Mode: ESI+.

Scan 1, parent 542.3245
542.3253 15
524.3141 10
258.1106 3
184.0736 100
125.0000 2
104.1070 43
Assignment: Level 3: LPC 20:5 | C28H48NO7P | [M+H]+. Elutes at 6.0 min.
Annotated peaks: m/z 104.1070 C5H14NO+; m/z 184.0736 C5H15NO4P+; m/z 524.3141 C28H47NO6P+ loss of H2O; m/z 542.3253 C28H49NO7P+ (precursor)

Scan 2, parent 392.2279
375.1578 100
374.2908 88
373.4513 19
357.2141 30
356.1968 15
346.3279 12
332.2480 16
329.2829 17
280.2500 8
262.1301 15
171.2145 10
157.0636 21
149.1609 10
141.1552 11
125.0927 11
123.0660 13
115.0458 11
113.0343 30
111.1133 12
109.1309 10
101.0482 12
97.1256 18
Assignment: No annotation. Elutes at 6.0 min.

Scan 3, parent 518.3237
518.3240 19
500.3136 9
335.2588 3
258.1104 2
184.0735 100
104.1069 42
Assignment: [M+H]+ of LPC 18:3, C26H48NO7P (rule-based lipid annotation). Elutes at 6.1 min.
Annotated peaks: m/z 104.1069 C5H14NO+; m/z 184.0735 C5H15NO4P+; m/z 500.3136 C26H47NO6P+ loss of H2O; m/z 518.3240 C26H49NO7P+ (precursor)

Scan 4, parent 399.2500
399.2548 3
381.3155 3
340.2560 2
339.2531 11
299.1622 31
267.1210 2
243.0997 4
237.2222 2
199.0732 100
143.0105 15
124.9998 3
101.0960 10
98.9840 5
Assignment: Tentative: Tri(butoxyethyl)phosphate (C18H39O7P, [M+H]+), CCCCOCCOP(=O)(OCCOCCCC)OCCOCCCC, or a close isomer. Compound class: Organic acids and derivatives > Organic phosphoric acids and derivatives. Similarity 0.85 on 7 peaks. Elutes at 6.4 min.
Annotated peaks: m/z 98.9840 H4O4P+; m/z 101.0960 C6H13O+; m/z 124.9998 C2H6O4P+; m/z 143.0105 C2H8O5P+; m/z 199.0732 C6H16O5P+; m/z 243.0997 C8H20O6P+; m/z 299.1622 C12H28O6P+; m/z 399.2548 C18H40O7P+ (precursor)

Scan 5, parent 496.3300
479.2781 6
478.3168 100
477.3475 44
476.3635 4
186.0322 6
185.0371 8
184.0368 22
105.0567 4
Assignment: No annotation. Elutes at 6.6 min.

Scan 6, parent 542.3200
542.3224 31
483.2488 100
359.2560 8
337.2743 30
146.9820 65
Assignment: Ion C26H50NNaO7P+, likely [M+Na]+ of C26H50NO7P; structure open. Class: Glycerophospholipids. Confidence 0.96. Elutes at 6.7 min.
Annotated peaks: m/z 146.9820 C2H5NaO4P+; m/z 337.2743 C21H37O3+; m/z 359.2560 C21H36NaO3+; m/z 483.2488 C23H41NaO7P+ loss of C3H9N; m/z 542.3224 C26H50NNaO7P+ (precursor)

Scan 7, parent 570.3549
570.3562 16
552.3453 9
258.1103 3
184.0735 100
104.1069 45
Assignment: Level 3: LPC 22:5 | C30H52NO7P | [M+H]+. Elutes at 7.0 min.
Annotated peaks: m/z 104.1069 C5H14NO+; m/z 184.0735 C5H15NO4P+; m/z 552.3453 C30H51NO6P+ loss of H2O; m/z 570.3562 C30H53NO7P+ (precursor)

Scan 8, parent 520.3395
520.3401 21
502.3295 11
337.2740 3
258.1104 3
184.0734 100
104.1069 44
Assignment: lysophosphatidylcholine; LPC 18:2; C26H50NO7P; [M+H]+. Elutes at 7.1 min.
Annotated peaks: m/z 104.1069 C5H14NO+; m/z 184.0734 C5H15NO4P+; m/z 502.3295 C26H49NO6P+ loss of H2O; m/z 520.3401 C26H51NO7P+ (precursor)

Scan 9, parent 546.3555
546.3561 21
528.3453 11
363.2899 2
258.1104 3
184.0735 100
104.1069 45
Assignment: [M+H]+ of LPC 20:3, C28H52NO7P (rule-based lipid annotation). Double-bond position and branching are not determined. Elutes at 7.2 min.
Annotated peaks: m/z 104.1069 C5H14NO+; m/z 184.0735 C5H15NO4P+; m/z 528.3453 C28H51NO6P+ loss of H2O; m/z 546.3561 C28H53NO7P+ (precursor)

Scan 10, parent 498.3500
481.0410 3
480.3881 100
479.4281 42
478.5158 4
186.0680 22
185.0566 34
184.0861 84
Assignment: No confident match or formula. Elutes at 7.3 min.

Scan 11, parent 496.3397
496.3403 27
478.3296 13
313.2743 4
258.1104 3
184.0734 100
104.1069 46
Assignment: Lipid: LPC 16:0 (C24H50NO7P, [M+H]+). Elutes at 7.5 min.
Annotated peaks: m/z 104.1069 C5H14NO+; m/z 184.0734 C5H15NO4P+; m/z 313.2743 C19H37O3+; m/z 478.3296 C24H49NO6P+ loss of H2O; m/z 496.3403 C24H51NO7P+ (precursor)

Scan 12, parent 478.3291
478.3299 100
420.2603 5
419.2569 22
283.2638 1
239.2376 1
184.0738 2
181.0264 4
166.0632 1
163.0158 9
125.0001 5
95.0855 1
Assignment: The ion is C24H49NO6P+. Class: Glycerophospholipids. Confidence 0.99. Elutes at 7.5 min.
Annotated peaks: m/z 125.0001 C2H6O4P+; m/z 163.0158 C5H8O4P+; m/z 181.0264 C5H10O5P+; m/z 184.0738 C5H15NO4P+; m/z 239.2376 C16H31O+; m/z 283.2638 C18H35O2+; m/z 419.2569 C21H40O6P+ loss of C3H9N; m/z 478.3299 C24H49NO6P+ (precursor)

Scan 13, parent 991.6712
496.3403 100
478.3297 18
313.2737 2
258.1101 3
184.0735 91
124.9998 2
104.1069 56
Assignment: The ion is C48H101N2O14P2+. Class: Glycerophospholipids. Confidence 0.99. Elutes at 7.7 min.
Annotated peaks: m/z 104.1069 C5H14NO+; m/z 184.0735 C5H15NO4P+

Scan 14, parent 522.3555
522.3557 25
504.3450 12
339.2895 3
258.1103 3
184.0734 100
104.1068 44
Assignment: LPC 18:1, C26H52NO7P, [M+H]+; lysophosphatidylcholine by its class-specific fragments. The chain is known only by its carbons and double bonds. Elutes at 7.8 min.
Annotated peaks: m/z 104.1068 C5H14NO+; m/z 184.0734 C5H15NO4P+; m/z 504.3450 C26H51NO6P+ loss of H2O; m/z 522.3557 C26H53NO7P+ (precursor)

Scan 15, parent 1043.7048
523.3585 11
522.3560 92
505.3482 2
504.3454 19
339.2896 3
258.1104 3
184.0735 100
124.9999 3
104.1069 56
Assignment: The ion is C52H105N2O14P2+. Confidence 0.99. Elutes at 7.8 min.
Annotated peaks: m/z 104.1069 C5H14NO+; m/z 184.0735 C5H15NO4P+

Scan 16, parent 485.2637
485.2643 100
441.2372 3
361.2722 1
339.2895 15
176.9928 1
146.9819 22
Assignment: Ion C23H43NaO7P+, likely [M+Na]+ of C23H43O7P; structure open. Class: Glycerophospholipids. Confidence 0.95. Elutes at 7.9 min.
Annotated peaks: m/z 146.9819 C2H5NaO4P+; m/z 339.2895 C21H39O3+; m/z 441.2372 C21H39NaO6P+ loss of C2H4O; m/z 485.2643 C23H43NaO7P+ (precursor)
Structure candidates for C23H43O7P [M+Na]+, most likely first: 0.17 CCCCCCCCC=CCCCCCCCC(=O)OCC(O)COP1(=O)OCCO1 (in silico); 0.03 C=COP(=O)(O)OCC(O)COC(=O)CCCCCCCC=CCCCCCCCC (in silico); 0.80 other

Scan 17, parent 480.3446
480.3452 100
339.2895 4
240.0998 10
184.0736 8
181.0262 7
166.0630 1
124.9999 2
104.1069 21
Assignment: Ion C24H51NO6P+, likely [M+H]+ of C24H50NO6P; structure open. Class: Glycerophospholipids. Confidence 0.96. Elutes at 8.1 min.
Annotated peaks: m/z 104.1069 C5H14NO+; m/z 124.9999 C2H6O4P+; m/z 181.0262 C5H10O5P+; m/z 184.0736 C5H15NO4P+; m/z 240.0998 C8H19NO5P+; m/z 339.2895 C21H39O3+; m/z 480.3452 C24H51NO6P+ (precursor)

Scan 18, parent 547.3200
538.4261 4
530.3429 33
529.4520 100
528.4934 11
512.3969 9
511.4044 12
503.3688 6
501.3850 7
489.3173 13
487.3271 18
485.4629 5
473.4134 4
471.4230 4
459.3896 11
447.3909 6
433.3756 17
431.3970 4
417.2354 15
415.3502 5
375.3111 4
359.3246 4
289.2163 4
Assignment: Not annotated. Elutes at 8.4 min.

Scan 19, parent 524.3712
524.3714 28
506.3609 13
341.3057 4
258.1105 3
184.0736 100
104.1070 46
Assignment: [M+H]+ of LPC 18:0, C26H54NO7P (rule-based lipid annotation). Elutes at 9.1 min.
Annotated peaks: m/z 104.1070 C5H14NO+; m/z 184.0736 C5H15NO4P+; m/z 506.3609 C26H53NO6P+ loss of H2O; m/z 524.3714 C26H55NO7P+ (precursor)

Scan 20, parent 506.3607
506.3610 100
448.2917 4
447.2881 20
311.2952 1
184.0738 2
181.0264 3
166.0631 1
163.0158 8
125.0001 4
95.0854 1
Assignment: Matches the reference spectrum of LPC O-18:2: C26H52NO6P, ion [M+H]+. Class: ether lysophosphatidylcholine. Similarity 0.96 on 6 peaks. Elutes at 9.2 min.
Annotated peaks: m/z 125.0001 C2H6O4P+; m/z 163.0158 C5H8O4P+; m/z 181.0264 C5H10O5P+; m/z 184.0738 C5H15NO4P+; m/z 447.2881 C23H44O6P+ loss of C3H9N; m/z 506.3610 C26H53NO6P+ (precursor)

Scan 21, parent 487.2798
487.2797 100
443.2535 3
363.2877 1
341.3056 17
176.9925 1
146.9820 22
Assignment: Ion C23H45NaO7P+, likely [M+Na]+ of C23H45O7P; structure open. Class: Glycerophospholipids. Confidence 0.90. Elutes at 9.2 min.
Annotated peaks: m/z 146.9820 C2H5NaO4P+; m/z 341.3056 C21H41O3+; m/z 443.2535 C21H41NaO6P+ loss of C2H4O; m/z 487.2797 C23H45NaO7P+ (precursor)
Structure candidates for C23H45O7P [M+Na]+, most likely first: 0.19 CCCCCCCCCCCCCCCCCC(=O)OCC(O)COP1(=O)OCCO1 (in silico); 0.81 other

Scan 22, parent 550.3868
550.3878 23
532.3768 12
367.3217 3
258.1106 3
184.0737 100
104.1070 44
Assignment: Level 3: LPC 20:1 | C28H56NO7P | [M+H]+. Elutes at 9.3 min.
Annotated peaks: m/z 104.1070 C5H14NO+; m/z 184.0737 C5H15NO4P+; m/z 532.3768 C28H55NO6P+ loss of H2O; m/z 550.3878 C28H57NO7P+ (precursor)

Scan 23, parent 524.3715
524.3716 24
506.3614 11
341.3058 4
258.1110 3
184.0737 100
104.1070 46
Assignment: LPC 18:0, C26H54NO7P, [M+H]+; lysophosphatidylcholine by its class-specific fragments. Elutes at 9.4 min.
Annotated peaks: m/z 104.1070 C5H14NO+; m/z 184.0737 C5H15NO4P+; m/z 506.3614 C26H53NO6P+ loss of H2O; m/z 524.3716 C26H55NO7P+ (precursor)

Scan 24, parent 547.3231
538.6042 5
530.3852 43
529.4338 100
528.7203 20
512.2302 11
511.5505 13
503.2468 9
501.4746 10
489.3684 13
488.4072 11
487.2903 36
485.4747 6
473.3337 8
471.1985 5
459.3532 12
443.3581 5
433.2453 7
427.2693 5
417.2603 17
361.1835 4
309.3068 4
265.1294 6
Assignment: No annotation. Elutes at 9.7 min.

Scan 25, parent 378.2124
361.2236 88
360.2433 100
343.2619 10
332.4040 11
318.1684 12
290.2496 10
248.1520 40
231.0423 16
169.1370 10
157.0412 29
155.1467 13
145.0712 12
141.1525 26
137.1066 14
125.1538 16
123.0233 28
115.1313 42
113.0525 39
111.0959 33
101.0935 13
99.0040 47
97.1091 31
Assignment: Unassigned. Elutes at 10.7 min.

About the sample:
Organism: Homo sapiens
Mass spectrometer: LTQ Velos ETD
Method: LC-MS/MS lipidomics, positive mode
Clinical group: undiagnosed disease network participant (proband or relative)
Material: blood plasma
Project: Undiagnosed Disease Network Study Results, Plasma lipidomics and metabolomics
